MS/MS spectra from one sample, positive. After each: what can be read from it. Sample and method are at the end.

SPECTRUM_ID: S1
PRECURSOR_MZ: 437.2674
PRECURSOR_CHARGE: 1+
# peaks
[339.2901:100] (C21H39O3+ (H3PO4 lost)),
[340.2922:20],
[155.0096:13],
[98.9845:11] (H4O4P+),
[109.1008:7] (C8H13+),
[121.1002:6],
[97.1011:5] (C7H13+),
[135.1197:5],
[173.0218:5] (C3H10O6P+),
[149.1344:4],
[95.0855:4] (C7H11+),
[93.0710:4] (C7H9+),
[123.1182:3] (C9H15+),
[341.3005:3]
END
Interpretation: Tentative: LPA 18:1 (C21H41O7P, [M+H]+). Double-bond position and branching are not determined. tR 451 s.

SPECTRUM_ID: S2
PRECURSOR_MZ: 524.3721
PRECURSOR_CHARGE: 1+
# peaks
[184.0737:100] (C5H15NO4P+),
[104.1072:23] (C5H14NO+),
[524.3690:23] (C26H55NO7P+ precursor),
[124.9995:8] (C2H6O4P+),
[185.0776:7],
[258.1127:5],
[506.3620:5] (C26H53NO6P+ (H2O lost)),
[341.3034:4],
[479.2732:2],
[86.0965:2]
END
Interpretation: Fragments are those of a lysophosphatidylcholine. Mass fits LPC 18:0, C26H54NO7P, as [M+H]+. tR 461 s.

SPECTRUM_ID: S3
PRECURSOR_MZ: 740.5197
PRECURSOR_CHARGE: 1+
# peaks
[306.2799:100] (C20H36NO+),
[337.2737:28] (C21H37O3+),
[307.2812:24],
[338.2760:7],
[599.5025:6],
[600.5083:5],
[308.2816:4],
[304.2602:3]
END
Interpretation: [M+H]+ of C41H74NO8P: LNAPE 18:2/N-18:2, CCCCCC=CCC=CCCCCCCCC(=O)NCCOP(=O)(O)OCC(O)COC(=O)CCCCCCCC=CCC=CCCCCC, or an isomer much like it. tR 475 s.
Chance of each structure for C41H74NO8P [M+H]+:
  LNAPE 18:2/N-18:2, CCCCCC=CCC=CCCCCCCCC(=O)NCCOP(=O)(O)OCC(O)COC(=O)CCCCCCCC=CCC=CCCCCC, p=0.37
  none of these, p=0.63

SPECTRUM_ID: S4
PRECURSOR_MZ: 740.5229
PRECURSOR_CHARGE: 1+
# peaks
[306.2800:100] (C20H36NO+),
[307.2824:18],
[337.2753:14] (C21H37O3+),
[738.4323:5],
[309.2796:5] (C20H37O2+),
[738.1033:5],
[599.5001:4],
[738.7704:4],
[338.2800:2],
[600.5125:2],
[308.2867:2]
END
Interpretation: [M+H]+ of C41H74NO8P: LNAPE 18:2/N-18:2, CCCCCC=CCC=CCCCCCCCC(=O)NCCOP(=O)(O)OCC(O)COC(=O)CCCCCCCC=CCC=CCCCCC, or an isomer much like it. tR 485 s.
Chance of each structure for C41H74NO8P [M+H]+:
  LNAPE 18:2/N-18:2, CCCCCC=CCC=CCCCCCCCC(=O)NCCOP(=O)(O)OCC(O)COC(=O)CCCCCCCC=CCC=CCCCCC, p=0.36
  none of these, p=0.64

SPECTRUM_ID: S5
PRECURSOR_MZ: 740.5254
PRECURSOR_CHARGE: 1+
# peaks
[306.2803:100] (C20H36NO+),
[307.2829:22],
[337.2746:15] (C21H37O3+),
[309.2806:6] (C20H37O2+),
[599.5040:6] (C39H67O4+),
[338.2771:4],
[738.4369:3],
[738.7719:3],
[738.1072:3],
[308.2901:3],
[737.5382:3]
END
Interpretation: [M+H]+ of C41H74NO8P: LNAPE 18:2/N-18:2, CCCCCC=CCC=CCCCCCCCC(=O)NCCOP(=O)(O)OCC(O)COC(=O)CCCCCCCC=CCC=CCCCCC, or an isomer much like it. Class: Glycerophospholipids. tR 488 s.
Chance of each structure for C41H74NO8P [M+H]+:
  LNAPE 18:2/N-18:2, CCCCCC=CCC=CCCCCCCCC(=O)NCCOP(=O)(O)OCC(O)COC(=O)CCCCCCCC=CCC=CCCCCC, p=0.36
  none of these, p=0.64

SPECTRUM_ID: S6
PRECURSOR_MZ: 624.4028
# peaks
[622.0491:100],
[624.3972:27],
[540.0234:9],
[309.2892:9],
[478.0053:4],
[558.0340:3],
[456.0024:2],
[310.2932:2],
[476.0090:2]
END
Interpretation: No annotation. tR 520 s.

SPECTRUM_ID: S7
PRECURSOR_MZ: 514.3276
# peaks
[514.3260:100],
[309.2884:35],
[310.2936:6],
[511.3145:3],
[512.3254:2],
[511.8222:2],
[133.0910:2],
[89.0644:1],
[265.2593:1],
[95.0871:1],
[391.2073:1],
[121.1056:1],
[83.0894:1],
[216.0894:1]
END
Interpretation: Unknown. tR 526 s.

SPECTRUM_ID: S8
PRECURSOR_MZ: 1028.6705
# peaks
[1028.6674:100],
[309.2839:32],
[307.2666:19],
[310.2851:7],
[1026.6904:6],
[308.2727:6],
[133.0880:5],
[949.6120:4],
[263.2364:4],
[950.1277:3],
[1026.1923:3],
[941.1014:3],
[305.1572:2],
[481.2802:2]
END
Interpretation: Unknown. tR 661 s.

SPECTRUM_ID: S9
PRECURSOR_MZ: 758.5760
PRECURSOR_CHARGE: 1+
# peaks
[184.0742:100] (C5H15NO4P+),
[185.0777:6],
[319.2254:3]
END
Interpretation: [M+H]+ of PC 34:2, C42H80NO8P. tR 783 s.

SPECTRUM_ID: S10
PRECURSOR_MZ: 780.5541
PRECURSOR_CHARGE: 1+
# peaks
[780.5519:100] (C42H80NNaO8P+ precursor),
[184.0741:94],
[146.9823:84] (C2H5NaO4P+),
[597.4869:64],
[721.4787:61] (C39H71NaO8P+ (C3H9N lost)),
[575.5055:34],
[722.4832:29],
[598.4918:29],
[576.5085:12],
[723.4848:8],
[86.0986:7],
[465.2391:5] (C23H39NaO6P+),
[164.9934:5] (C2H7NaO5P+),
[599.4934:5]
END
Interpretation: Composition C42H80NNaO8P+; not identified further. Class: Glycerophospholipids. tR 790 s.

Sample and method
Source given for the study: food metagenome
Mass spectrometer: maXis
Study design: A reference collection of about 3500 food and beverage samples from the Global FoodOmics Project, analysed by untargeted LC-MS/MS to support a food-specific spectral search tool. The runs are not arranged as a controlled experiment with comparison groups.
Extract: ethanol
Method: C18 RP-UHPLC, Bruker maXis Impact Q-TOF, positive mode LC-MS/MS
Material: food and beverage
Study: Global Foodomics dataset 3500
